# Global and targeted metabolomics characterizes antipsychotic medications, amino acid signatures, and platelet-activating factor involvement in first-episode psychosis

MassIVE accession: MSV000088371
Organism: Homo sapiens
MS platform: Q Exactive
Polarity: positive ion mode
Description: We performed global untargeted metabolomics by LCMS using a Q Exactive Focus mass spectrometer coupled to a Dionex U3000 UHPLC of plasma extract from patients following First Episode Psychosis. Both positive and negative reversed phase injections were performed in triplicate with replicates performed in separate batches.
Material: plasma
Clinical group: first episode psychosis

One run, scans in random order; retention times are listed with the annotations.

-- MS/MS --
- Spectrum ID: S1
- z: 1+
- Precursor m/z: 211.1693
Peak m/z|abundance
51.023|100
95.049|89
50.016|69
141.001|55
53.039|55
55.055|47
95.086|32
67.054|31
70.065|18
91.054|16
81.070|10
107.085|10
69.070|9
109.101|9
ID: Formula only (level 4): ion C13H23O2+; adduct uncertain. Observed at 15.3 min.
Fragment ions: 50.016: C4H2+•; 51.023: C4H3+; 53.039: C4H5+; 55.055: C4H7+; 67.054: C5H7+; 69.070: C5H9+; 81.070: C6H9+; 91.054: C7H7+; 95.049: C6H7O+; 95.086: C7H11+; 107.085: C8H11+; 109.101: C8H13+

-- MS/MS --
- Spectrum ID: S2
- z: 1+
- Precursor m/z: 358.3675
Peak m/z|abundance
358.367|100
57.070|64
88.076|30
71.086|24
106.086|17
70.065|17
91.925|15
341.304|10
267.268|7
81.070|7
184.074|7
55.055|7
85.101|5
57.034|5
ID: Composition C22H48NO2+; not identified further. Observed at 14.9 min.
Fragment ions: 55.055: C4H7+; 57.034: C3H5O+; 57.070: C4H9+; 71.086: C5H11+; 81.070: C6H9+; 85.101: C6H13+; 358.367: C22H48NO2+ (precursor)

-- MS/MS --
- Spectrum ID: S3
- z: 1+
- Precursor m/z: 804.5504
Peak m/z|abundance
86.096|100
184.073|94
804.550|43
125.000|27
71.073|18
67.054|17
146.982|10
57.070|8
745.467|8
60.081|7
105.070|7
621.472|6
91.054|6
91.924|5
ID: C46H79NO8P+; most likely C46H78NO8P as [M+H]+. No structure assigned. Likely class: Glycerophospholipids. Observed at 15.5 min.
Fragment ions: 57.070: C4H9+; 60.081: C3H10N+; 67.054: C5H7+; 86.096: C5H12N+; 91.054: C7H7+; 105.070: C8H9+; 125.000: C2H6O4P+; 184.073: C5H15NO4P+; 804.550: C46H79NO8P+ (precursor)

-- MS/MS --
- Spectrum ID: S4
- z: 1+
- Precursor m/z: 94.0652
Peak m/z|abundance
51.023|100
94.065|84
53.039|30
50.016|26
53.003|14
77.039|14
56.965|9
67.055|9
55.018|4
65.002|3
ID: Composition C6H8N+; not identified further. Observed at 2.0 min.
Fragment ions: 50.016: C4H2+•; 51.023: C4H3+ (C2H5N lost); 53.039: C4H5+ (C2H3N lost); 67.055: C5H7+ (HCN lost); 77.039: C6H5+ (NH3 lost); 94.065: C6H8N+ (precursor)

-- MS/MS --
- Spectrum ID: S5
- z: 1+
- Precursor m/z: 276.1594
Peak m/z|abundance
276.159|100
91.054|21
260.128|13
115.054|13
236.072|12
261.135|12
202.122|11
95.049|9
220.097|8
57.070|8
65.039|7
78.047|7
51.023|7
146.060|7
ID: C16H22NO3+; most likely C16H21NO3 as [M+H]+. No structure assigned. Likely class: Benzoxazoles. Observed at 12.0 min.
Fragment ions: 51.023: C4H3+; 57.070: C4H9+; 65.039: C5H5+; 78.047: C6H6+•; 91.054: C7H7+; 95.049: C6H7O+; 115.054: C9H7+; 146.060: C9H8NO+; 202.122: C13H16NO+ (C3H6O2 lost); 220.097: C12H14NO3+ (C4H8 lost); 260.128: C15H18NO3+ (CH4 lost); 276.159: C16H22NO3+ (precursor)

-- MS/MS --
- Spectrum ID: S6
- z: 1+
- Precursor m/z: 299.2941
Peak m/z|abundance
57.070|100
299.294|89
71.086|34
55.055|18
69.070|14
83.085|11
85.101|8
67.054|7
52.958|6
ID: Composition C19H39O2+; not identified further. Likely class: Fatty Acyls. Observed at 14.7 min.
Fragment ions: 55.055: C4H7+; 57.070: C4H9+; 67.054: C5H7+; 69.070: C5H9+; 71.086: C5H11+; 83.085: C6H11+; 85.101: C6H13+; 299.294: C19H39O2+ (precursor)

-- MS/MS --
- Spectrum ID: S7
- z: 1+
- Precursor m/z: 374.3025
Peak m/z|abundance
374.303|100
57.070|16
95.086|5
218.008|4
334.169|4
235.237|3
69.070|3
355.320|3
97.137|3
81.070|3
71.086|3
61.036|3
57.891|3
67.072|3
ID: Composition C22H41NNaO2+; not identified further. This ion alone may not settle the call. Observed at 15.3 min.
Fragment ions: 57.070: C4H9+; 69.070: C5H9+; 71.086: C5H11+; 81.070: C6H9+; 95.086: C7H11+; 374.303: C22H41NNaO2+ (precursor)

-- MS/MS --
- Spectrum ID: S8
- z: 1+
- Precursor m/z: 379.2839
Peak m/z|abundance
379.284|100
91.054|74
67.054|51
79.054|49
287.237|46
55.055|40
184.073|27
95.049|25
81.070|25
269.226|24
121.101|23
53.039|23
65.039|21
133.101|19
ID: Precursor ion composition C23H39O4+; no structure assigned. Observed at 14.4 min.
Fragment ions: 53.039: C4H5+; 55.055: C4H7+; 65.039: C5H5+; 67.054: C5H7+; 79.054: C6H7+; 81.070: C6H9+; 91.054: C7H7+; 95.049: C6H7O+; 121.101: C9H13+; 133.101: C10H13+; 184.073: C9H12O4+•; 269.226: C20H29+; 287.237: C20H31O+ (C3H8O3 lost); 379.284: C23H39O4+ (precursor)

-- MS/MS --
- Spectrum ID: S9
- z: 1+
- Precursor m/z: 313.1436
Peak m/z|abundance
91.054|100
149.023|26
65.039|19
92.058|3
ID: Composition C19H21O4+; not identified further. Likely class: Benzene and substituted derivatives. Observed at 13.0 min.
Fragment ions: 65.039: C5H5+; 91.054: C7H7+; 149.023: C8H5O3+

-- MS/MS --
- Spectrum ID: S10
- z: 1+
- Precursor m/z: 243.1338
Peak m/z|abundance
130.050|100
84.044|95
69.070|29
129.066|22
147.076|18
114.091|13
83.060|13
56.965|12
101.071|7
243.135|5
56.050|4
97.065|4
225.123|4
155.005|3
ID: C11H19N2O4+; most likely C11H18N2O4 as [M+H]+. No structure assigned. Likely class: Carboxylic acids and derivatives. Observed at 5.3 min.
Fragment ions: 56.050: C3H6N+; 69.070: C5H9+; 83.060: C4H7N2+; 84.044: C4H6NO+; 101.071: C4H9N2O+; 114.091: C6H12NO+; 129.066: C5H9N2O2+; 130.050: C5H8NO3+; 147.076: C5H11N2O3+ (C6H8O lost); 243.135: C11H19N2O4+ (precursor)

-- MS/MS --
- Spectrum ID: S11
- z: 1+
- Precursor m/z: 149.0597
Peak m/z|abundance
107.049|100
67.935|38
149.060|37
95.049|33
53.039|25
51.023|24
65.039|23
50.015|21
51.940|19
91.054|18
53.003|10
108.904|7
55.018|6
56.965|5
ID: C9H9O2+; most likely C9H8O2 as [M+H]+. No structure assigned. Observed at 13.4 min.
Fragment ions: 50.015: C4H2+•; 51.023: C4H3+ (C5H6O2 lost); 53.003: C3HO+ (C6H8O lost); 53.039: C4H5+ (C5H4O2 lost); 55.018: C3H3O+ (C6H6O lost); 65.039: C5H5+ (C4H4O2 lost); 91.054: C7H7+ (C2H2O2 lost); 95.049: C6H7O+ (C3H2O lost); 107.049: C7H7O+ (C2H2O lost); 149.060: C9H9O2+ (precursor)
Candidates for C9H8O2 [M+H]+, with the chance of each: 10% 2-methylidene-4H-1,3-benzodioxine, C=C1OCc2ccccc2O1; 4% 2a,7a-dihydro-2H-oxeto[2,3-b][1]benzofuran, c1ccc2c(c1)OC1OCC21; 86% not listed

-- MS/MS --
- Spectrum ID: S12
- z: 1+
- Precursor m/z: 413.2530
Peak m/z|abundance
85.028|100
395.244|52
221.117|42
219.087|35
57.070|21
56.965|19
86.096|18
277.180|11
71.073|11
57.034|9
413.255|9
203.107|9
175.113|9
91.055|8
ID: Level 4: C22H37O7+. Observed at 10.0 min.
Fragment ions: 57.034: C3H5O+; 57.070: C4H9+; 85.028: C4H5O2+; 91.055: C7H7+; 175.113: C12H15O+; 203.107: C13H15O2+; 219.087: C9H15O6+; 221.117: C13H17O3+; 277.180: C17H25O3+; 395.244: C22H35O6+ (H2O lost); 413.255: C22H37O7+ (precursor)

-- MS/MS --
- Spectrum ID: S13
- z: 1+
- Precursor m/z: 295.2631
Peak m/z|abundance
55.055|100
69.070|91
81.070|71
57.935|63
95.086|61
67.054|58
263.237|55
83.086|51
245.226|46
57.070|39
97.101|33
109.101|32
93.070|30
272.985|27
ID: Composition C19H35O2+; not identified further. Likely class: Fatty Acyls. Observed at 12.5 min.
Fragment ions: 55.055: C4H7+; 57.070: C4H9+; 67.054: C5H7+; 69.070: C5H9+; 81.070: C6H9+; 83.086: C6H11+; 93.070: C7H9+; 95.086: C7H11+; 97.101: C7H13+; 109.101: C8H13+; 245.226: C18H29+ (CH6O2 lost); 263.237: C18H31O+ (CH4O lost)

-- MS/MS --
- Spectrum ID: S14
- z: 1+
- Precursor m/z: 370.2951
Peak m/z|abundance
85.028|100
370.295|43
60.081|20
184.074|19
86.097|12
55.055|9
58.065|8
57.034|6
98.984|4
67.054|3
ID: Level 3: related to CAR 12:0, with +C2H2 (+26.0157 Da). (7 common, 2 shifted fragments) So [M+H]+ of C21H39NO4. The link is tentative. Observed at 12.4 min.
Fragment ions: 55.055: C4H7+; 57.034: C3H5O+; 58.065: C3H8N+; 60.081: C3H10N+; 67.054: C5H7+; 85.028: C4H5O2+; 86.097: C5H12N+; 370.295: C21H40NO4+ (precursor)

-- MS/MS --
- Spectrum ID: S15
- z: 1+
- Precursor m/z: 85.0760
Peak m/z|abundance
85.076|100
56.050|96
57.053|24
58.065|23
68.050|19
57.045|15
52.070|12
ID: C4H9N2+; most likely C4H8N2 as [M+H]+. No structure assigned. Observed at 15.3 min.
Fragment ions: 56.050: C3H6N+ (CH3N lost); 57.045: C2H5N2+ (C2H4 lost); 58.065: C3H8N+ (HCN lost); 68.050: C4H6N+ (NH3 lost); 85.076: C4H9N2+ (precursor)

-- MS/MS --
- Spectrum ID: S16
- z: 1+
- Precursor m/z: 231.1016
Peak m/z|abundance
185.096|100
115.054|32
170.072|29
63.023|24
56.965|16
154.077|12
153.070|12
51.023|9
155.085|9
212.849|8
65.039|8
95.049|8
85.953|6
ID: C14H15O3+; most likely C14H14O3 as [M+H]+. No structure assigned. Likely class: Naphthalenes. Observed at 9.8 min.
Fragment ions: 51.023: C4H3+; 63.023: C5H3+; 65.039: C5H5+; 95.049: C6H7O+; 115.054: C9H7+; 153.070: C12H9+ (C2H6O3 lost); 154.077: C12H10+•; 155.085: C12H11+ (C2H4O3 lost); 170.072: C12H10O+•; 185.096: C13H13O+ (CH2O2 lost)
